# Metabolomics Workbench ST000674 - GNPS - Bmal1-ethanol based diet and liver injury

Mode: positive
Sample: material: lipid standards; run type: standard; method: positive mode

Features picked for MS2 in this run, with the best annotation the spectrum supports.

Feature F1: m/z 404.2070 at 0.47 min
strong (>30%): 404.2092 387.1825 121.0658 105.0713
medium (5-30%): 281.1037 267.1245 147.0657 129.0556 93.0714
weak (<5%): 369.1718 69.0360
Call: Ion C22H30NO6+, likely [M+NH4]+ of C22H26O6; structure open. (p = 0.99).
Possible structures for C22H26O6 [M+NH4]+ (probability): Cc1ccc(C2OC3COC(c4ccc(C)cc4)OC3C(C(O)CO)O2)cc1: 47%; Cc1cccc(C2OC3COC(c4cccc(C)c4)OC3C(C(O)CO)O2)c1: 6%; Cc1ccccc1C1OC2COC(c3ccccc3C)OC2C(C(O)CO)O1: 5%; Cc1ccc(C2OCC(C3OC(c4ccc(C)cc4)OC3C(O)CO)O2)cc1: 4%; not listed: 38%
Fragment ions: 404.2092 precursor; 387.1825 C22H27O6+; 369.1718 C22H25O5+; 281.1037 C14H17O6+; 267.1245 C14H19O5+; 147.0657 C6H11O4+; 129.0556 C6H9O3+; 121.0658 C8H9O+

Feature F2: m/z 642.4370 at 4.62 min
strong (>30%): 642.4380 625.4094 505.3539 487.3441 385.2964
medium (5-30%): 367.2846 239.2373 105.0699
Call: Formula C38H56O7 ([M+NH4]+), rings plus double bonds: 11. No structure assigned.
Fragment ions: 642.4380 precursor; 625.4094 C38H57O7+; 505.3539 C30H49O6+; 487.3441 C30H47O5+; 385.2964 C22H41O5+; 367.2846 C22H39O4+; 239.2373 C16H31O+; 105.0699 C8H9+

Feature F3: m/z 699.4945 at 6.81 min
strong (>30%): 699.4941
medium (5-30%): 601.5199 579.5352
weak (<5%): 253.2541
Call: Ion C37H73NaO8P+, likely [M+Na]+ of C37H73O8P; structure open. Likely class: Glycerophospholipids. (p = 0.99).
Fragment ions: 699.4941 precursor; 601.5199 C37H70NaO4+; 579.5352 C35H72NaO4+; 253.2541 C17H33O+

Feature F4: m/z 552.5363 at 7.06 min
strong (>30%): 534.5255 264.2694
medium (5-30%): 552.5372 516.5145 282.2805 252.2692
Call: Cer 18:1;O2/17:0, C35H69NO3, [M+H]+; ceramide by its class-specific fragments.
Fragment ions: 552.5372 precursor; 534.5255 C35H68NO2+; 516.5145 C35H66NO+; 282.2805 C18H36NO+; 264.2694 C18H34N+; 252.2692 C17H34N+
